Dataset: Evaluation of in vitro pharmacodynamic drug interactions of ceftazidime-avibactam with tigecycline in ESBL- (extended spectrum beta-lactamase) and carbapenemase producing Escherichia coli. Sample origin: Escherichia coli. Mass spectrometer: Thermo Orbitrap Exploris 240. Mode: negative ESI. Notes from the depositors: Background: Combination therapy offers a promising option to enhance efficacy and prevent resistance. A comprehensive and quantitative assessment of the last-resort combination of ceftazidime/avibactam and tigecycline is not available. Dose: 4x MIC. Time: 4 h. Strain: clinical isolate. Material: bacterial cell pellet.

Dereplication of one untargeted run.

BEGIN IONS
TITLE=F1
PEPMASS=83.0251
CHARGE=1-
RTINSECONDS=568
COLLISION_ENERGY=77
83.025 999 precursor
41.015 407
40.007 66
68.002 44 C2N2O-•
END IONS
C3H3N2O-; most likely C3H4N2O as [M-H]-. No structure assigned.
Candidates for C3H4N2O [M-H]-, with the chance of each: N-cyanoacetamide, CC(=O)NC#N 43% | something else 57%

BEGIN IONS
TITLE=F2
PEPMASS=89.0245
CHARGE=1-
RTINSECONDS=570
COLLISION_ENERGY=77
89.025 999 precursor
43.019 455 C2H3O- (CH2O2 lost)
41.003 91 C2HO- (CH4O2 lost)
59.014 81 C2H3O2- (CH2O lost)
END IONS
The ion is C3H5O3-.

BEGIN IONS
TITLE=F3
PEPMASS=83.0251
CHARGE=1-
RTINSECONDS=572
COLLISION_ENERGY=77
83.025 999 precursor
41.015 436
40.007 84
68.002 46 C2N2O-•
78.951 37
END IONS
C3H3N2O-; most likely C3H4N2O as [M-H]-. No structure assigned.
Candidates for C3H4N2O [M-H]-, with the chance of each: N-cyanoacetamide, CC(=O)NC#N 43% | something else 57%

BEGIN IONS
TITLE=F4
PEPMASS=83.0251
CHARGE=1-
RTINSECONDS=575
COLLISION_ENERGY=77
83.025 999 precursor
41.015 413
40.007 80
68.002 54 C2N2O-•
41.999 45 CNO- (C2H3N lost)
END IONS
C3H3N2O-; most likely C3H4N2O as [M-H]-. No structure assigned.
Candidates for C3H4N2O [M-H]-, with the chance of each: N-cyanoacetamide, CC(=O)NC#N 43% | something else 57%

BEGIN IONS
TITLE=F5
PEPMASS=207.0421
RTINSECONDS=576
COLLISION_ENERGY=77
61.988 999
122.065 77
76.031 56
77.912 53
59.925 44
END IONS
Unassigned.

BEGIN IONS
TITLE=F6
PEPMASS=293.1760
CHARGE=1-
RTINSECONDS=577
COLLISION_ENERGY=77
221.155 999 C14H21O2- (C3H4O2 lost)
236.105 551 C13H16O4-•
220.146 480 C14H20O2-•
285.180 114
59.934 110
END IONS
C17H25O4-; most likely C17H26O4 as [M-H]-. No structure assigned.
Candidates for C17H26O4 [M-H]-, with the chance of each: CC(C)(C)C1=CC(O)(CCC(=O)O)C=C(C(C)(C)C)C1=O 36% | CCOC(=O)C1=CC(O)(C(C)(C)C)C(=O)C(C(C)(C)C)=C1 4% | (3,5-ditert-butyl-4-hydroxyphenyl) 3-hydroxypropanoate, CC(C)(C)c1cc(OC(=O)CCO)cc(C(C)(C)C)c1O 4% | something else 56%

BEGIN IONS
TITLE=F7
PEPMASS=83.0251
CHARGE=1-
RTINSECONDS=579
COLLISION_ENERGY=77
83.025 999 precursor
41.015 344
40.007 74
68.002 67 C2N2O-•
END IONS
C3H3N2O-; most likely C3H4N2O as [M-H]-. No structure assigned.
Candidates for C3H4N2O [M-H]-, with the chance of each: N-cyanoacetamide, CC(=O)NC#N 43% | something else 57%

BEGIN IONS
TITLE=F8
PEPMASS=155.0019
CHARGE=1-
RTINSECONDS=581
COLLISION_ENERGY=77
59.014 999 C2H3O2- (CH4O3S lost)
76.970 886 CHO2S- (C2H6O3 lost)
44.056 807
135.917 727
END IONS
The ion is C3H7O5S-.

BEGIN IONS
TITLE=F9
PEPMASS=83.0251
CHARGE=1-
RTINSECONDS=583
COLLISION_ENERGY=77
83.025 999 precursor
41.015 416
68.002 84 C2N2O-•
40.007 70
70.975 40
66.894 38
END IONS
C3H3N2O-; most likely C3H4N2O as [M-H]-. No structure assigned.
Candidates for C3H4N2O [M-H]-, with the chance of each: N-cyanoacetamide, CC(=O)NC#N 43% | something else 57%

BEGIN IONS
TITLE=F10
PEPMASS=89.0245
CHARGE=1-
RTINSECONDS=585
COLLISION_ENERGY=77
89.025 999 precursor
43.019 454 C2H3O- (CH2O2 lost)
51.020 123
41.004 101 C2HO- (CH4O2 lost)
END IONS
The ion is C3H5O3-.

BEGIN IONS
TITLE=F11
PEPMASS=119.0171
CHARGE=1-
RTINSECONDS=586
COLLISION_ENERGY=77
119.017 999 precursor
76.970 603 CHO2S- (C3H6 lost)
60.975 108 CHOS- (C3H6O lost)
59.967 85
103.879 51
86.045 50
46.054 47
END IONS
Tentative composition C4H7O2S-. Likely class: Sulfonyls.

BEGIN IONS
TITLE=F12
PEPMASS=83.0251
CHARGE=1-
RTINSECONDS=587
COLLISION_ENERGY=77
83.025 999 precursor
41.015 405
40.007 70
68.002 64 C2N2O-•
50.957 37
END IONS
C3H3N2O-; most likely C3H4N2O as [M-H]-. No structure assigned.
Candidates for C3H4N2O [M-H]-, with the chance of each: N-cyanoacetamide, CC(=O)NC#N 43% | something else 57%

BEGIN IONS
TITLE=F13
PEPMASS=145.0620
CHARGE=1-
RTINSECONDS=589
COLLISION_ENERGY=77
127.051 999 C5H7N2O2- (H2O lost)
41.999 957 CNO-
145.062 796 precursor
109.041 356 C5H5N2O- (2 H2O lost)
84.045 245 C4H6NO- (CH3NO2 lost)
74.025 226 C2H4NO2- (C3H5NO lost)
101.073 226 C4H9N2O- (CO2 lost)
END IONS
C5H10N2O3, [M-H]-: Glutamine or an isomer (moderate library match). NC(=O)CCC(N)C(=O)O. Class: Carboxylic acids and derivatives.

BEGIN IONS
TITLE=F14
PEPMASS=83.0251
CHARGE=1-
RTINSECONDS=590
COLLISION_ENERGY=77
83.025 999 precursor
41.015 298
68.002 73 C2N2O-•
40.007 69
57.994 39
END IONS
C3H3N2O-; most likely C3H4N2O as [M-H]-. No structure assigned.
Candidates for C3H4N2O [M-H]-, with the chance of each: N-cyanoacetamide, CC(=O)NC#N 43% | something else 57%

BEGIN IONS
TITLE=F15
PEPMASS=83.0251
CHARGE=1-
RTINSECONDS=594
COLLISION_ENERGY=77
83.025 999 precursor
41.015 506
68.002 99 C2N2O-•
40.007 87
END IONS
C3H3N2O-; most likely C3H4N2O as [M-H]-. No structure assigned.
Candidates for C3H4N2O [M-H]-, with the chance of each: N-cyanoacetamide, CC(=O)NC#N 43% | something else 57%

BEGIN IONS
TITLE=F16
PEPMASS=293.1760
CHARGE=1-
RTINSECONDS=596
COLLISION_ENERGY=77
221.156 999 C14H21O2- (C3H4O2 lost)
236.106 744 C13H16O4-•
220.147 559 C14H20O2-•
164.085 138 C10H12O2-•
243.019 117
END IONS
Formula only (level 4): ion C17H25O4-; adduct uncertain.

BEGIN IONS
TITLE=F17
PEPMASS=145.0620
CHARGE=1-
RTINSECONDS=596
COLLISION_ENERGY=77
127.051 999 C5H7N2O2- (H2O lost)
41.999 921 CNO- cyanate
145.063 626 precursor
109.041 491 C5H5N2O- (2 H2O lost)
128.036 298 C5H6NO3- (NH3 lost)
74.025 237 C2H4NO2- glycinate
84.046 194 C4H6NO- (CH3NO2 lost)
END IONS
Glutamine, NC(=O)CCC(N)C(=O)O; C5H10N2O3, [M-H]-. No standard was run. Likely class: Carboxylic acids and derivatives.
Candidates for C5H10N2O3 [M-H]-, with the chance of each: Glutamine, NC(=O)CCC(N)C(=O)O 92% | something else 8%

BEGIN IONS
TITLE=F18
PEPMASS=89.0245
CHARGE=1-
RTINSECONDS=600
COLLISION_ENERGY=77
89.024 999 precursor
43.019 344 C2H3O- (CH2O2 lost)
41.003 94 C2HO- (CH4O2 lost)
69.036 91
41.905 82
END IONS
The ion is C3H5O3-.
